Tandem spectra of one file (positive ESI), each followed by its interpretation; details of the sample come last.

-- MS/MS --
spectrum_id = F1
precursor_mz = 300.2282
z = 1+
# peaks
	mass=86.0602;height=6 <C4H8NO+>
	mass=100.1121;height=50 <C6H14N+>
	mass=114.0915;height=8 <C6H12NO+ (loss of C9H18N2O2)>
	mass=128.0708;height=8 <C6H10NO2+ (loss of C9H20N2O)>
	mass=156.1385;height=100 <C9H18NO+ (loss of C6H12N2O2)>
	mass=173.1651;height=20 <C9H21N2O+ (loss of C6H9NO2)>
	mass=182.1538;height=5 <C11H20NO+ (loss of C4H10N2O2)>
	mass=210.1489;height=27 <C12H20NO2+ (loss of C3H10N2O)>
	mass=228.1595;height=20 <C12H22NO3+ (loss of C3H8N2)>
	mass=265.1075;height=11
	mass=282.1341;height=6
	mass=283.1161;height=9
	mass=283.2018;height=72 <C15H27N2O3+ (loss of NH3)>
	mass=300.2282;height=31 <C15H30N3O3+ precursor>
Interpretation: Likely formula C15H29N3O3 ([M+H]+, ion C15H30N3O3+). It comes off at 3.8 min.

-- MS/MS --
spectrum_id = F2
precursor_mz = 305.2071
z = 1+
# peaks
	mass=96.0809;height=2
	mass=114.0914;height=100 <C6H12NO+ (loss of C8H17NO4)>
	mass=214.1438;height=4 <C11H20NO3+ (loss of C3H9NO2)>
	mass=224.1283;height=4 <C12H18NO3+ (loss of C2H11NO2)>
	mass=242.1388;height=19 <C12H20NO4+ (loss of C2H9NO)>
	mass=260.1495;height=27 <C12H22NO5+ (loss of C2H7N)>
Interpretation: Composition C14H29N2O5+; not identified further. It comes off at 3.8 min.
Possible structures for C14H25NO5 [M+NH4]+ (probability): O=C(O)CCCCCCC(=O)NCCCCCC(=O)O (in silico) 0.12 | none of these 0.88

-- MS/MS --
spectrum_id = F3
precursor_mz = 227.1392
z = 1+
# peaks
	mass=83.0857;height=7 <C6H11+ (loss of C5H8N2O3)>
	mass=100.0394;height=9 <C4H6NO2+ (loss of C7H13NO)>
	mass=100.1121;height=100 <C6H14N+ (loss of C5H5NO3)>
	mass=109.0649;height=2
	mass=114.0913;height=3
	mass=140.0706;height=8 <C7H10NO2+ (loss of C4H9NO)>
	mass=141.1149;height=3
	mass=149.0960;height=2
	mass=182.1177;height=3
	mass=191.1066;height=2
	mass=199.1441;height=11 <C10H19N2O2+ (loss of CO)>
	mass=209.1177;height=3
	mass=209.1651;height=30
	mass=213.1781;height=2
Interpretation: Composition C11H19N2O3+; not identified further. It comes off at 3.9 min.

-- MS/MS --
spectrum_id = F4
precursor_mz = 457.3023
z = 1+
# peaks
	mass=86.0602;height=44 <C4H8NO+>
	mass=100.1121;height=23 <C6H14N+>
	mass=128.0707;height=11 <C6H10NO2+>
	mass=182.1540;height=17 <C11H20NO+>
	mass=210.1490;height=100 <C12H20NO2+>
	mass=227.1758;height=17 <C12H23N2O2+>
	mass=228.1598;height=15 <C12H22NO3+>
	mass=244.2021;height=16 <C12H26N3O2+>
	mass=330.2397;height=14 <C16H32N3O4+ (loss of C6H9NO2)>
	mass=337.2123;height=35 <C18H29N2O4+ (loss of C4H12N2O2)>
	mass=354.2398;height=12 <C18H32N3O4+ (loss of C4H9NO2)>
	mass=422.2641;height=11 <C22H36N3O5+ (loss of H2O + NH3)>
	mass=439.2879;height=11
	mass=440.2738;height=10
Interpretation: Likely formula C22H40N4O6 ([M+H]+, ion C22H41N4O6+). It comes off at 3.9 min.
Possible structures for C22H40N4O6 [M+H]+ (probability): NC(=O)CCCCC(=O)NCCCCCCNC(=O)CCCCC(=O)NCCCC(=O)O (in silico) 0.16 | none of these 0.84

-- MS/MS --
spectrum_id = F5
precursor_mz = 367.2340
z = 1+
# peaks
	mass=100.1121;height=5 <C6H14N+>
	mass=111.0554;height=12 <C5H7N2O+>
	mass=128.0706;height=5 <C6H10NO2+>
	mass=135.0553;height=9 <C7H7N2O+>
	mass=141.0659;height=16 <C6H9N2O2+>
	mass=142.0499;height=10 <C6H8NO3+>
	mass=153.0659;height=18 <C7H9N2O2+>
	mass=181.1336;height=8 <C10H17N2O+ (loss of C8H14N2O3)>
	mass=209.1649;height=20 <C12H21N2O+ (loss of C6H10N2O3)>
	mass=223.1443;height=100 <C12H19N2O2+ (loss of C6H12N2O2)>
	mass=240.1707;height=15 <C12H22N3O2+ (loss of C6H9NO2)>
	mass=332.1970;height=18 <C18H26N3O3+ (loss of H2O + NH3)>
	mass=350.2076;height=59 <C18H28N3O4+ (loss of NH3)>
	mass=367.2335;height=17 <C18H31N4O4+ precursor>
Interpretation: Likely formula C18H30N4O4 ([M+H]+, ion C18H31N4O4+). It comes off at 4.0 min.

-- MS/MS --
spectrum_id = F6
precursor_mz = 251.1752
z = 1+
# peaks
	mass=87.0443;height=8 <C4H7O2+ (loss of C10H16N2)>
	mass=99.0441;height=7 <C5H7O2+ (loss of C9H16N2)>
	mass=101.0598;height=10 <C5H9O2+ (loss of C9H14N2)>
	mass=131.0857;height=4 <C10H11+ (loss of C4H12N2O2)>
	mass=133.1012;height=4 <C10H13+ (loss of C4H10N2O2)>
	mass=138.0548;height=10 <C7H8NO2+ (loss of C7H15N)>
	mass=174.0315;height=4
	mass=191.1068;height=5 <C12H15O2+ (loss of C2H8N2)>
	mass=198.1209;height=5
	mass=205.1707;height=10 <C13H21N2+ (loss of CH2O2)>
	mass=206.1174;height=6 <C12H16NO2+ (loss of C2H7N)>
	mass=216.1311;height=8
	mass=233.1655;height=53 <C14H21N2O+ (loss of H2O)>
	mass=251.1756;height=100 <C14H23N2O2+ precursor>
Interpretation: Composition C14H23N2O2+; not identified further. It comes off at 4.0 min.

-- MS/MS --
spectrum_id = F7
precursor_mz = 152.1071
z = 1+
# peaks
	mass=79.0545;height=100 <C6H7+ (loss of C3H7NO)>
	mass=81.0702;height=22 <C6H9+ (loss of C3H5NO)>
	mass=82.0653;height=32 <C5H8N+ (loss of C4H6O)>
	mass=83.0858;height=10 <C6H11+ (loss of C3H3NO)>
	mass=91.0543;height=8 <C7H7+ (loss of C2H7NO)>
	mass=93.0700;height=9 <C7H9+ (loss of C2H5NO)>
	mass=96.0809;height=9 <C6H10N+ (loss of C3H4O)>
	mass=105.0699;height=7 <C8H9+ (loss of CH5NO)>
	mass=107.0857;height=40 <C8H11+ (loss of CH3NO)>
	mass=124.0758;height=6 <C7H10NO+ (loss of C2H4)>
	mass=124.1122;height=71 <C8H14N+ (loss of CO)>
	mass=129.0202;height=9
	mass=135.0805;height=11 <C9H11O+ (loss of NH3)>
	mass=152.1070;height=23 <C9H14NO+ precursor>
Interpretation: Composition C9H14NO+; not identified further. It comes off at 4.2 min.

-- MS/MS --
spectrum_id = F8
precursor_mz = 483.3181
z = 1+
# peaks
	mass=98.0966;height=35 <C6H12N+>
	mass=100.1122;height=19 <C6H14N+>
	mass=114.0915;height=36 <C6H12NO+>
	mass=182.1539;height=21 <C11H20NO+>
	mass=210.1490;height=100 <C12H20NO2+>
	mass=225.1599;height=28 <C12H21N2O2+>
	mass=240.1235;height=52 <C12H18NO4+>
	mass=244.2021;height=21 <C12H26N3O2+>
	mass=259.1656;height=20 <C12H23N2O4+>
	mass=337.2125;height=24 <C18H29N2O4+ (loss of C6H14N2O2)>
	mass=339.2284;height=23 <C18H31N2O4+ (loss of C6H12N2O2)>
	mass=356.2549;height=20 <C18H34N3O4+ (loss of C6H9NO2)>
	mass=466.2913;height=49 <C24H40N3O6+ (loss of NH3)>
	mass=483.3180;height=78 <C24H43N4O6+ precursor>
Interpretation: Likely formula C24H42N4O6 ([M+H]+, ion C24H43N4O6+). It comes off at 4.2 min.

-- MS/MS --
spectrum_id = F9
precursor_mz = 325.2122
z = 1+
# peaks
	mass=82.0653;height=13 <C5H8N+>
	mass=110.0602;height=78 <C6H8NO+>
	mass=159.0807;height=5 <C11H11O+ (loss of C6H18N2O3)>
	mass=173.0962;height=5 <C12H13O+ (loss of C5H16N2O3)>
	mass=180.1385;height=100 <C11H18NO+ (loss of C6H11NO3)>
	mass=181.1415;height=7
	mass=197.1646;height=12 <C11H21N2O+ (loss of C6H8O3)>
	mass=243.1010;height=5
	mass=261.1145;height=5
	mass=289.1103;height=5
	mass=307.1234;height=9
	mass=307.2016;height=46 <C17H27N2O3+ (loss of H2O)>
	mass=308.1505;height=6
	mass=325.2145;height=16 <C17H29N2O4+ precursor>
Interpretation: Composition C17H29N2O4+; not identified further. It comes off at 4.3 min.

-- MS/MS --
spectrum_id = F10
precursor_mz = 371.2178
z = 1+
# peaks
	mass=98.0966;height=17 <C6H12N+>
	mass=100.1122;height=18 <C6H14N+>
	mass=114.0915;height=19 <C6H12NO+>
	mass=126.0914;height=31 <C7H12NO+>
	mass=144.0656;height=9 <C6H10NO3+>
	mass=156.0654;height=12 <C7H10NO3+>
	mass=208.1333;height=11 <C12H18NO2+ (loss of C6H13NO4)>
	mass=210.1493;height=21 <C12H20NO2+ (loss of C6H11NO4)>
	mass=226.1441;height=100 <C12H20NO3+ (loss of C6H11NO3)>
	mass=243.1712;height=12 <C12H23N2O3+ (loss of C6H8O3)>
	mass=336.1173;height=8
	mass=336.1486;height=10
	mass=353.2078;height=62 <C18H29N2O5+ (loss of H2O)>
	mass=371.2172;height=10 <C18H31N2O6+ precursor>
Interpretation: Ion formula probably C18H31N2O6+. It comes off at 4.4 min.

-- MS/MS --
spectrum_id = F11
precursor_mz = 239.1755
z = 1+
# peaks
	mass=100.1121;height=22 <C6H14N+ (loss of C7H9NO2)>
	mass=112.1121;height=100 <C7H14N+ (loss of C6H9NO2)>
	mass=210.1489;height=3
	mass=221.1652;height=9 <C13H21N2O+ (loss of H2O)>
	mass=239.1755;height=22 <C13H23N2O2+ precursor>
Interpretation: Likely formula C13H22N2O2 ([M+H]+, ion C13H23N2O2+). It comes off at 4.4 min.

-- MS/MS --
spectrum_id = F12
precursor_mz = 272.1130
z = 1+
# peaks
	mass=89.0598;height=46 <C4H9O2+ (loss of C8H9NO4)>
	mass=98.0965;height=14
	mass=107.0703;height=38 <C4H11O3+ (loss of C8H7NO3)>
	mass=123.0805;height=16 <C8H11O+ (loss of C4H7NO5)>
	mass=126.0914;height=41
	mass=149.0235;height=100 <C8H5O3+ (loss of C4H13NO3)>
	mass=177.0911;height=12 <C11H13O2+ (loss of CH5NO4)>
	mass=179.0706;height=20 <C10H11O3+ (loss of C2H7NO3)>
	mass=193.0496;height=12 <C10H9O4+ (loss of C2H9NO2)>
	mass=195.1019;height=9 <C11H15O3+ (loss of CH3NO3)>
	mass=219.1019;height=19
	mass=237.0768;height=8 <C12H13O5+ (loss of H2O + NH3)>
	mass=237.1122;height=22
	mass=255.1227;height=15
Interpretation: Composition C12H18NO6+; not identified further. Class: Benzene and substituted derivatives. It comes off at 4.5 min.

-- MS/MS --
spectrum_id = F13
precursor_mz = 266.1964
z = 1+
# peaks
	mass=75.0444;height=10 <C3H7O2+ (loss of C9H21NO3)>
	mass=97.0649;height=19 <C6H9O+ (loss of C6H19NO4)>
	mass=115.0755;height=100 <C6H11O2+ (loss of C6H17NO3)>
	mass=117.0910;height=10 <C6H13O2+ (loss of C6H15NO3)>
	mass=133.0861;height=4 <C6H13O3+ (loss of C6H15NO2)>
	mass=173.1174;height=5 <C9H17O3+ (loss of C3H11NO2)>
	mass=231.1592;height=16 <C12H23O4+ (loss of H2O + NH3)>
	mass=248.0920;height=4
	mass=248.1643;height=2
	mass=249.1697;height=4
Interpretation: Likely formula C12H24O5 ([M+NH4]+, ion C12H28NO5+). It comes off at 4.6 min.

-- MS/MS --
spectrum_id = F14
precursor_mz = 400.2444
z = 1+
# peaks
	mass=100.1121;height=12 <C6H14N+>
	mass=128.0707;height=17 <C6H10NO2+>
	mass=182.1541;height=27 <C11H20NO+>
	mass=210.1491;height=100 <C12H20NO2+ (loss of C7H14N2O4)>
	mass=228.1597;height=13 <C12H22NO3+ (loss of C7H12N2O3)>
	mass=319.1180;height=11
	mass=337.2121;height=31 <C18H29N2O4+ (loss of CH5NO2)>
	mass=347.1125;height=10
	mass=347.1498;height=12
	mass=354.2390;height=11 <C18H32N3O4+ (loss of CH2O2)>
	mass=365.1234;height=17
	mass=365.1613;height=11
	mass=382.2328;height=12
	mass=383.1303;height=11
Interpretation: Composition C19H34N3O6+; not identified further. It comes off at 4.6 min.

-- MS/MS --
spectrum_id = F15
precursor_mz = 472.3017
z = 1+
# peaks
	mass=100.1121;height=10 <C6H14N+>
	mass=114.0550;height=29 <C5H8NO2+>
	mass=114.0914;height=100 <C6H12NO+>
	mass=196.1333;height=72 <C11H18NO2+>
	mass=210.1494;height=17 <C12H20NO2+>
	mass=213.1597;height=13 <C11H21N2O2+>
	mass=214.1438;height=8 <C11H20NO3+>
	mass=231.1702;height=9 <C11H23N2O3+>
	mass=242.1388;height=13 <C12H20NO4+>
	mass=323.1967;height=43 <C17H27N2O4+ (loss of C6H15NO3)>
	mass=341.2072;height=12 <C17H29N2O5+ (loss of C6H13NO2)>
	mass=454.2915;height=36 <C23H40N3O6+ (loss of H2O)>
	mass=455.3496;height=25
	mass=472.3021;height=53 <C23H42N3O7+ precursor>
Interpretation: Likely formula C23H41N3O7 ([M+H]+, ion C23H42N3O7+). It comes off at 4.8 min.

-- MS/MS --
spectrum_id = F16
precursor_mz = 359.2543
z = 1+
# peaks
	mass=86.0966;height=53 <C5H12N+>
	mass=96.0808;height=29 <C6H10N+>
	mass=114.0914;height=80 <C6H12NO+>
	mass=129.0910;height=31 <C7H13O2+>
	mass=168.1385;height=17 <C10H18NO+ (loss of C8H17NO4)>
	mass=196.1333;height=47 <C11H18NO2+ (loss of C7H17NO3)>
	mass=206.1177;height=29
	mass=214.1439;height=87 <C11H20NO3+ (loss of C7H15NO2)>
	mass=224.1283;height=44
	mass=242.1752;height=15 <C13H24NO3+ (loss of C5H11NO2)>
	mass=256.1545;height=57 <C13H22NO4+ (loss of C5H13NO)>
	mass=259.2018;height=21 <C13H27N2O3+ (loss of C5H8O2)>
	mass=341.2440;height=20 <C18H33N2O4+ (loss of H2O)>
	mass=359.2544;height=100 <C18H35N2O5+ precursor>
Interpretation: Likely formula C18H34N2O5 ([M+H]+, ion C18H35N2O5+). Class: Fatty Acyls. It comes off at 5.1 min.

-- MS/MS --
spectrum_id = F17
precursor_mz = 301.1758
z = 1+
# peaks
	mass=96.0809;height=40 <C6H10N+>
	mass=97.0650;height=4 <C6H9O+>
	mass=111.0441;height=4 <C6H7O2+ (loss of C8H18N2O3)>
	mass=114.0914;height=100 <C6H12NO+ (loss of C8H13NO4)>
	mass=128.0706;height=4 <C6H10NO2+ (loss of C8H15NO3)>
	mass=129.0910;height=22 <C7H13O2+ (loss of C7H12N2O3)>
	mass=156.1022;height=4 <C8H14NO2+ (loss of C6H11NO3)>
	mass=178.1224;height=11 <C11H16NO+ (loss of C3H9NO4)>
	mass=180.1385;height=4 <C11H18NO+ (loss of C3H7NO4)>
	mass=206.1176;height=33 <C12H16NO2+ (loss of C2H9NO3)>
	mass=224.1283;height=54 <C12H18NO3+ (loss of C2H7NO2)>
	mass=228.1595;height=23 <C12H22NO3+ (loss of C2H3NO2)>
	mass=256.1545;height=51 <C13H22NO4+ (loss of CH3NO)>
	mass=263.1377;height=6
Interpretation: Composition C14H25N2O5+; not identified further. Class: Fatty Acyls. It comes off at 5.1 min.

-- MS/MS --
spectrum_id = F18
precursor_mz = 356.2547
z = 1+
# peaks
	mass=100.1123;height=31 <C6H14N+>
	mass=114.0915;height=100 <C6H12NO+>
	mass=141.1151;height=18
	mass=182.1542;height=25 <C11H20NO+ (loss of C7H14N2O3)>
	mass=210.1493;height=54 <C12H20NO2+ (loss of C6H14N2O2)>
	mass=257.1172;height=18
	mass=275.1284;height=32
	mass=282.1940;height=18 <C15H26N2O3+•>
	mass=293.1388;height=34
	mass=303.1233;height=26
	mass=303.1594;height=21
	mass=321.1338;height=61
	mass=321.1701;height=21
	mass=339.1443;height=52
Interpretation: Composition C18H34N3O4+; not identified further. This ion alone may not settle the call. It comes off at 5.3 min.

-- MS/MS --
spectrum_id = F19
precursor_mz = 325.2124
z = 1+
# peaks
	mass=82.0653;height=12 <C5H8N+>
	mass=98.0964;height=4
	mass=110.0601;height=74 <C6H8NO+>
	mass=114.0913;height=3
	mass=119.0857;height=3
	mass=138.1277;height=3
	mass=180.1384;height=100 <C11H18NO+ (loss of C6H11NO3)>
	mass=197.1651;height=9 <C11H21N2O+ (loss of C6H8O3)>
	mass=205.1221;height=4
	mass=233.1171;height=3
	mass=289.1435;height=4
	mass=307.1547;height=6
	mass=307.2018;height=48 <C17H27N2O3+ (loss of H2O)>
	mass=325.2104;height=15 <C17H29N2O4+ precursor>
Interpretation: Ion formula probably C17H29N2O4+. It comes off at 5.4 min.

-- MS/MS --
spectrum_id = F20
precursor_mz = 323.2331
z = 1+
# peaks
	mass=81.0701;height=8 <C6H9+>
	mass=95.0856;height=10 <C7H11+>
	mass=98.0965;height=27 <C6H12N+>
	mass=105.0698;height=10 <C8H9+>
	mass=107.0856;height=7 <C8H11+>
	mass=119.0858;height=9 <C9H11+>
	mass=133.1013;height=10 <C10H13+ (loss of C8H18N2O3)>
	mass=161.1325;height=26 <C12H17+ (loss of C6H14N2O3)>
	mass=178.1590;height=24 <C12H20N+ (loss of C6H11NO3)>
	mass=179.1432;height=7 <C12H19O+ (loss of C6H12N2O2)>
	mass=196.1698;height=22 <C12H22NO+ (loss of C6H9NO2)>
	mass=305.1392;height=11
	mass=305.2224;height=55 <C18H29N2O2+ (loss of H2O)>
	mass=323.2333;height=100 <C18H31N2O3+ precursor>
Interpretation: Ion formula probably C18H31N2O3+. It comes off at 5.5 min.

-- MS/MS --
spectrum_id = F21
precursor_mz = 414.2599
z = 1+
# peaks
	mass=100.1122;height=20 <C6H14N+>
	mass=111.0442;height=9 <C6H7O2+>
	mass=128.0707;height=13 <C6H10NO2+>
	mass=182.1541;height=25 <C11H20NO+>
	mass=210.1490;height=100 <C12H20NO2+>
	mass=228.1599;height=11 <C12H22NO3+ (loss of C8H14N2O3)>
	mass=242.1751;height=11 <C13H24NO3+ (loss of C7H12N2O3)>
	mass=333.1702;height=9
	mass=337.2118;height=24 <C18H29N2O4+ (loss of C2H7NO2)>
	mass=361.1656;height=12
	mass=369.2391;height=14 <C19H33N2O5+ (loss of CH3NO)>
	mass=379.1386;height=13
	mass=379.1768;height=9
	mass=414.2570;height=12 <C20H36N3O6+ precursor>
Interpretation: Likely formula C20H35N3O6 ([M+H]+, ion C20H36N3O6+). It comes off at 5.5 min.

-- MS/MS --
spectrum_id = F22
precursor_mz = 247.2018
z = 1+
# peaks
	mass=85.0286;height=5 <C4H5O2+ (loss of C8H22N2O)>
	mass=97.1013;height=5 <C7H13+ (loss of C5H14N2O3)>
	mass=107.0856;height=7 <C8H11+ (loss of C4H16N2O3)>
	mass=113.0598;height=40 <C6H9O2+ (loss of C6H18N2O)>
	mass=125.0962;height=10 <C8H13O+ (loss of C4H14N2O2)>
	mass=131.0704;height=35 <C6H11O3+ (loss of C6H16N2)>
	mass=135.0806;height=9 <C9H11O+ (loss of C3H16N2O2)>
	mass=142.1228;height=4
	mass=152.1060;height=5
	mass=153.0912;height=8
	mass=170.1178;height=100 <C9H16NO2+ (loss of C3H11NO)>
	mass=189.1122;height=6
	mass=202.1438;height=32 <C10H20NO3+ (loss of C2H7N)>
	mass=203.1278;height=10
Interpretation: Composition C12H27N2O3+; not identified further. This ion alone may not settle the call. It comes off at 5.7 min.

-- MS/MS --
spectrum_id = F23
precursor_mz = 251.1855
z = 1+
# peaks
	mass=89.0599;height=100 <C4H9O2+ (loss of C8H18O3)>
	mass=101.0963;height=10 <C6H13O+ (loss of C6H14O4)>
	mass=114.0914;height=8
	mass=133.0860;height=29 <C6H13O3+ (loss of C6H14O2)>
	mass=137.0962;height=4
	mass=144.0737;height=4
	mass=145.1224;height=12 <C8H17O2+ (loss of C4H10O3)>
	mass=162.0843;height=5
	mass=177.1124;height=4 <C8H17O4+ (loss of C4H10O)>
	mass=195.1229;height=9 <C8H19O5+ (loss of C4H8)>
	mass=205.1192;height=20
	mass=233.1144;height=21
	mass=233.1518;height=5
	mass=251.1863;height=12 <C12H27O5+ precursor>
Interpretation: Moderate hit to Tetraethyleneglycol monobutyl ether, CCCCOCCOCCOCCOCCO; C12H26O5 as [M+H]+. The formula is firmer than the structure. It comes off at 5.7 min.

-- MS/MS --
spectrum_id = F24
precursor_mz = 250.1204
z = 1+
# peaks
	mass=85.0650;height=3
	mass=105.0466;height=4
	mass=111.0441;height=8 <C6H7O2+ (loss of C5H14ClNO)>
	mass=115.0755;height=5 <C6H11O2+ (loss of C5H10ClNO)>
	mass=122.0731;height=13 <C5H13ClN+ (loss of C6H8O3)>
	mass=129.0547;height=3
	mass=143.0703;height=12 <C7H11O3+ (loss of C4H10ClN)>
	mass=161.0810;height=14
	mass=186.1047;height=3
	mass=190.0855;height=3
	mass=204.1151;height=87 <C10H19ClNO+ (loss of CH2O2)>
	mass=218.0811;height=4
	mass=232.1101;height=100 <C11H19ClNO2+ (loss of H2O)>
	mass=250.1197;height=6 <C11H21ClNO3+ precursor>
Interpretation: Likely formula C11H20ClNO3 ([M+H]+, ion C11H21ClNO3+). Class: Fatty Acyls. It comes off at 5.8 min.
Possible structures for C11H20ClNO3 [M+H]+ (probability): O=C(O)CCCCC(=O)NCCCCCCl (in silico) 0.21 | none of these 0.79

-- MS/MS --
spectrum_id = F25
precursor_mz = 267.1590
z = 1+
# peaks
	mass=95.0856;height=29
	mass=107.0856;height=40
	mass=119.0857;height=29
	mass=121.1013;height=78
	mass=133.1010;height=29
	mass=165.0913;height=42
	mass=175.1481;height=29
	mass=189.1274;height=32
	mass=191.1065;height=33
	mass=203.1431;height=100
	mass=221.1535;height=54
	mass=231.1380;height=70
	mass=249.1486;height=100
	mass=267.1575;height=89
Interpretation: No annotation. It comes off at 5.8 min.

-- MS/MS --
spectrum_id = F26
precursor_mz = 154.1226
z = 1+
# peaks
	mass=81.0701;height=4 <C6H9+ (loss of C3H7NO)>
	mass=91.0543;height=12 <C7H7+ (loss of C2H9NO)>
	mass=93.0700;height=15 <C7H9+ (loss of C2H7NO)>
	mass=95.0492;height=5 <C6H7O+ (loss of C3H9N)>
	mass=95.0857;height=75 <C7H11+ (loss of C2H5NO)>
	mass=96.0526;height=5
	mass=98.0602;height=8 <C5H8NO+ (loss of C4H8)>
	mass=109.1013;height=39 <C8H13+ (loss of CH3NO)>
	mass=112.0761;height=4 <C6H10NO+ (loss of C3H6)>
	mass=112.1121;height=8 <C7H14N+ (loss of C2H2O)>
	mass=119.0856;height=18 <C9H11+ (loss of H2O + NH3)>
	mass=136.1120;height=5 <C9H14N+ (loss of H2O)>
	mass=137.0963;height=30 <C9H13O+ (loss of NH3)>
	mass=154.1228;height=100 <C9H16NO+ precursor>
Interpretation: Composition C9H16NO+; not identified further. It comes off at 5.9 min.

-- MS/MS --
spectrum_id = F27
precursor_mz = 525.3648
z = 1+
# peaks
	mass=100.1123;height=11 <C6H14N+>
	mass=111.0443;height=6 <C6H7O2+>
	mass=114.0914;height=5 <C6H12NO+>
	mass=128.0707;height=16 <C6H10NO2+>
	mass=154.1227;height=6 <C9H16NO+>
	mass=182.1541;height=23 <C11H20NO+>
	mass=209.1652;height=11 <C12H21N2O+>
	mass=210.1490;height=100 <C12H20NO2+>
	mass=227.1754;height=16 <C12H23N2O2+>
	mass=228.1591;height=9 <C12H22NO3+>
	mass=336.2279;height=10 <C18H30N3O3+ (loss of C9H19NO3)>
	mass=337.2126;height=47 <C18H29N2O4+ (loss of C9H20N2O2)>
	mass=354.2391;height=54 <C18H32N3O4+ (loss of C9H17NO2)>
	mass=525.3658;height=11 <C27H49N4O6+ precursor>
Interpretation: Likely formula C27H48N4O6 ([M+H]+, ion C27H49N4O6+). It comes off at 5.9 min.

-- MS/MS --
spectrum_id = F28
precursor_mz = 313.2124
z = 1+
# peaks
	mass=98.0965;height=32 <C6H12N+>
	mass=114.0914;height=34 <C6H12NO+ (loss of C10H17NO3)>
	mass=126.0914;height=100 <C7H12NO+ (loss of C9H17NO3)>
Interpretation: Composition C16H29N2O4+; not identified further. It comes off at 5.9 min.

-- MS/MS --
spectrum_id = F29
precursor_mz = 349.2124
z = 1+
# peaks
	mass=100.1122;height=9 <C6H14N+>
	mass=105.0336;height=100 <C7H5O+>
	mass=122.0602;height=4
	mass=134.0601;height=7 <C8H8NO+>
	mass=182.1540;height=6 <C11H20NO+ (loss of C8H9NO3)>
	mass=204.1385;height=93 <C13H18NO+ (loss of C6H11NO3)>
	mass=209.1650;height=6 <C12H21N2O+ (loss of C7H8O3)>
	mass=210.1490;height=28 <C12H20NO2+ (loss of C7H9NO2)>
	mass=221.1650;height=11 <C13H21N2O+ (loss of C6H8O3)>
	mass=228.1596;height=17 <C12H22NO3+ (loss of C7H7NO)>
	mass=331.2018;height=47 <C19H27N2O3+ (loss of H2O)>
	mass=349.2119;height=12 <C19H29N2O4+ precursor>
Interpretation: Likely formula C19H28N2O4 ([M+H]+, ion C19H29N2O4+). Class: Benzene and substituted derivatives. It comes off at 6.1 min.
Possible structures for C19H28N2O4 [M+H]+ (probability): O=C(O)CCCCC(=O)NCCCCCCNC(=O)c1ccccc1 (in silico) 0.15 | none of these 0.85

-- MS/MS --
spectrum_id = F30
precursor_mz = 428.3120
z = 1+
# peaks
	mass=88.1122;height=10 <C5H14N+>
	mass=100.1121;height=9 <C6H14N+>
	mass=114.0550;height=31 <C5H8NO2+>
	mass=170.1540;height=57 <C10H20NO+>
	mass=196.1333;height=69 <C11H18NO2+>
	mass=198.1489;height=100 <C11H20NO2+>
	mass=210.1490;height=15 <C12H20NO2+>
	mass=213.1598;height=12 <C11H21N2O2+>
	mass=231.1704;height=13 <C11H23N2O3+ (loss of C11H19NO2)>
	mass=314.2802;height=7 <C17H36N3O2+ (loss of C5H6O3)>
	mass=323.1967;height=39
	mass=341.2074;height=8 <C17H29N2O5+ (loss of C5H13N)>
	mass=410.3015;height=40 <C22H40N3O4+ (loss of H2O)>
	mass=428.3123;height=40 <C22H42N3O5+ precursor>
Interpretation: Likely formula C22H41N3O5 ([M+H]+, ion C22H42N3O5+). It comes off at 6.2 min.

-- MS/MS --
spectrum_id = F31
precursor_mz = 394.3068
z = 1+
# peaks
	mass=82.0651;height=11 <C5H8N+>
	mass=99.0441;height=18 <C5H7O2+>
	mass=110.0602;height=68 <C6H8NO+>
	mass=170.1540;height=57 <C10H20NO+>
	mass=180.1383;height=99 <C11H18NO+>
	mass=197.1649;height=28 <C11H21N2O+ (loss of C11H19NO2)>
	mass=198.1489;height=100 <C11H20NO2+ (loss of C11H20N2O)>
	mass=227.1276;height=12
	mass=307.2017;height=42 <C17H27N2O3+ (loss of C5H13N)>
	mass=313.1422;height=11
	mass=331.1534;height=17
	mass=359.1488;height=18
	mass=377.1578;height=32
	mass=394.3052;height=79 <C22H40N3O3+ precursor>
Interpretation: Composition C22H40N3O3+; not identified further. It comes off at 6.3 min.

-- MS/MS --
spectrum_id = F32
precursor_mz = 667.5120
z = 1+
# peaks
	mass=100.1121;height=21 <C6H14N+>
	mass=128.0704;height=14 <C6H10NO2+>
	mass=170.1540;height=23 <C10H20NO+>
	mass=182.1541;height=20 <C11H20NO+>
	mass=198.1488;height=42 <C11H20NO2+>
	mass=209.1649;height=27 <C12H21N2O+>
	mass=210.1489;height=100 <C12H20NO2+>
	mass=227.1756;height=15 <C12H23N2O2+>
	mass=314.2806;height=13 <C17H36N3O2+>
	mass=337.2128;height=15
	mass=424.3170;height=13 <C23H42N3O4+>
	mass=470.3697;height=15 <C24H48N5O4+ (loss of C11H19NO2)>
	mass=650.4885;height=15
	mass=667.5123;height=77 <C35H67N6O6+ precursor>
Interpretation: Likely formula C35H66N6O6 ([M+H]+, ion C35H67N6O6+). It comes off at 6.3 min.

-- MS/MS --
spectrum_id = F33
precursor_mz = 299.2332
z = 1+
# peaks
	mass=85.0650;height=11 <C5H9O+>
	mass=88.1122;height=9 <C5H14N+>
	mass=100.0757;height=8 <C5H10NO+ (loss of C11H21NO2)>
	mass=102.0914;height=3
	mass=111.0442;height=8 <C6H7O2+ (loss of C10H24N2O)>
	mass=128.0706;height=41 <C6H10NO2+ (loss of C10H21NO)>
	mass=139.0754;height=4 <C8H11O2+ (loss of C8H20N2O)>
	mass=149.0598;height=10 <C9H9O2+ (loss of C7H22N2O)>
	mass=170.1541;height=48 <C10H20NO+ (loss of C6H11NO2)>
	mass=179.1067;height=5
	mass=198.1490;height=100 <C11H20NO2+ (loss of C5H11NO)>
	mass=212.1283;height=19 <C11H18NO3+ (loss of C5H13N)>
	mass=217.1585;height=4
	mass=299.2334;height=26 <C16H31N2O3+ precursor>
Interpretation: Likely formula C16H30N2O3 ([M+H]+, ion C16H31N2O3+). It comes off at 6.4 min.

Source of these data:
Source given for the study: environmental samples
Mass spectrometer: Q Exactive
Sample: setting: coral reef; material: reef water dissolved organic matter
Data set: Moorea2021 Diel PearlJam Recharge
